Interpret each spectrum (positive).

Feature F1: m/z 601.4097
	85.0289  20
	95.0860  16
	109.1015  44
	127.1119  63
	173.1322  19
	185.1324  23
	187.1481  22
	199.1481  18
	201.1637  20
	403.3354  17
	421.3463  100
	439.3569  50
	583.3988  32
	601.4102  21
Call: Ion formula C36H57O7+; adduct and structure open. It comes off at 6.5 min.
Peak assignments: 85.0289 = C4H5O2+ | 95.0860 = C7H11+ | 109.1015 = C8H13+ | 127.1119 = C8H15O+ | 173.1322 = C13H17+ | 185.1324 = C14H17+ | 187.1481 = C14H19+ | 199.1481 = C15H19+ | 201.1637 = C15H21+ | 403.3354 = C30H43+ | 421.3463 = C30H45O+ | 439.3569 = C30H47O2+ | 583.3988 = C36H55O6+ (H2O lost) | 601.4102 = C36H57O7+ (precursor)

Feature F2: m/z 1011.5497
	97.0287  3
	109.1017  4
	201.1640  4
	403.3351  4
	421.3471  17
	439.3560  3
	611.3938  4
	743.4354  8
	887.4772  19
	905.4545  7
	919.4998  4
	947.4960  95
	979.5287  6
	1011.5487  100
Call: Unassigned. It comes off at 6.5 min.

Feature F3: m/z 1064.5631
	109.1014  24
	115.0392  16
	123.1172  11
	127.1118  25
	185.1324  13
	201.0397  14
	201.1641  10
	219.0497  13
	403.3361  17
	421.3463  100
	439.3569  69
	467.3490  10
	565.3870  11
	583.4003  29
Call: Ion C51H86NO22+, likely [M+NH4]+ of C51H82O22; structure open. Class: Steroids and steroid derivatives. It comes off at 6.5 min.
Peak assignments: 109.1014 = C8H13+ | 115.0392 = C5H7O3+ | 127.1118 = C8H15O+ | 185.1324 = C14H17+ | 201.0397 = C8H9O6+ | 201.1641 = C15H21+ | 219.0497 = C8H11O7+ | 403.3361 = C30H43+ | 421.3463 = C30H45O+ | 439.3569 = C30H47O2+

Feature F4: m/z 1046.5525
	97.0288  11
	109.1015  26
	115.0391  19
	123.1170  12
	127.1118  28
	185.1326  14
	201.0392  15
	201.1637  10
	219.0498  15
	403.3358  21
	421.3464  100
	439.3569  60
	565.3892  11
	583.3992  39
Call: Ion C51H84NO21+, likely [M+NH4]+ of C51H80O21; structure open. Class: Steroids and steroid derivatives. It comes off at 6.5 min.
Peak assignments: 97.0288 = C5H5O2+ | 109.1015 = C8H13+ | 115.0391 = C5H7O3+ | 127.1118 = C8H15O+ | 185.1326 = C14H17+ | 201.0392 = C8H9O6+ | 201.1637 = C15H21+ | 219.0498 = C8H11O7+ | 403.3358 = C30H43+ | 421.3464 = C30H45O+ | 439.3569 = C30H47O2+ | 583.3992 = C36H55O6+

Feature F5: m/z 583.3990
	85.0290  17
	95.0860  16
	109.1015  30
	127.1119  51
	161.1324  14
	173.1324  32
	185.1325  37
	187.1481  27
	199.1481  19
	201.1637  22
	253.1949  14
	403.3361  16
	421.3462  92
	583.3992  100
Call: Ion formula C36H55O6+; adduct and structure open. It comes off at 6.5 min.
Peak assignments: 85.0290 = C4H5O2+ | 95.0860 = C7H11+ | 109.1015 = C8H13+ | 127.1119 = C8H15O+ | 161.1324 = C12H17+ | 173.1324 = C13H17+ | 185.1325 = C14H17+ | 187.1481 = C14H19+ | 199.1481 = C15H19+ | 201.1637 = C15H21+ | 253.1949 = C19H25+ | 403.3361 = C30H43+ | 421.3462 = C30H45O+ | 583.3992 = C36H55O6+ (precursor)

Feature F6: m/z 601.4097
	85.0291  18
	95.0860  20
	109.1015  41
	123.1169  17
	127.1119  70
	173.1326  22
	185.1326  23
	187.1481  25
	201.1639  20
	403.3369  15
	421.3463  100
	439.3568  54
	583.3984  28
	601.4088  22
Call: Ion formula C36H57O7+; adduct and structure open. It comes off at 6.5 min.
Peak assignments: 85.0291 = C4H5O2+ | 95.0860 = C7H11+ | 109.1015 = C8H13+ | 127.1119 = C8H15O+ | 173.1326 = C13H17+ | 185.1326 = C14H17+ | 187.1481 = C14H19+ | 201.1639 = C15H21+ | 403.3369 = C30H43+ | 421.3463 = C30H45O+ | 439.3568 = C30H47O2+ | 583.3984 = C36H55O6+ (H2O lost) | 601.4088 = C36H57O7+ (precursor)

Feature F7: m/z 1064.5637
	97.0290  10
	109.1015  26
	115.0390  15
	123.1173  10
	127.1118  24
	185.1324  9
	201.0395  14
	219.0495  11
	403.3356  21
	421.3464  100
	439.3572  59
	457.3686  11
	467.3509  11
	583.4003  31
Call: Ion C51H86NO22+, likely [M+NH4]+ of C51H82O22; structure open. Class: Steroids and steroid derivatives. It comes off at 6.5 min.
Peak assignments: 97.0290 = C5H5O2+ | 109.1015 = C8H13+ | 115.0390 = C5H7O3+ | 127.1118 = C8H15O+ | 185.1324 = C14H17+ | 201.0395 = C8H9O6+ | 219.0495 = C8H11O7+ | 403.3356 = C30H43+ | 421.3464 = C30H45O+ | 439.3572 = C30H47O2+ | 457.3686 = C30H49O3+ | 467.3509 = C31H47O3+

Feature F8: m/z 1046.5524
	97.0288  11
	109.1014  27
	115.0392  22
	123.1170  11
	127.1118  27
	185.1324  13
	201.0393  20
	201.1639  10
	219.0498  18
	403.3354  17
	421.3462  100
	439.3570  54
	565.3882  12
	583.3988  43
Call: Ion C51H84NO21+, likely [M+NH4]+ of C51H80O21; structure open. It comes off at 6.5 min.
Peak assignments: 97.0288 = C5H5O2+ | 109.1014 = C8H13+ | 115.0392 = C5H7O3+ | 127.1118 = C8H15O+ | 185.1324 = C14H17+ | 201.0393 = C8H9O6+ | 201.1639 = C15H21+ | 219.0498 = C8H11O7+ | 403.3354 = C30H43+ | 421.3462 = C30H45O+ | 439.3570 = C30H47O2+ | 583.3988 = C36H55O6+

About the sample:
Organism or sample type: Astragalus canadensis
Mass spectrometer: Orbitrap Fusion
Study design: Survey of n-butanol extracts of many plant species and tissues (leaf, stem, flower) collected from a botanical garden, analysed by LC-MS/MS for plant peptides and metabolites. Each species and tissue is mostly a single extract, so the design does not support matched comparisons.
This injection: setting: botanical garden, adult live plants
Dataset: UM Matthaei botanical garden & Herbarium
Tags: Plant peptides
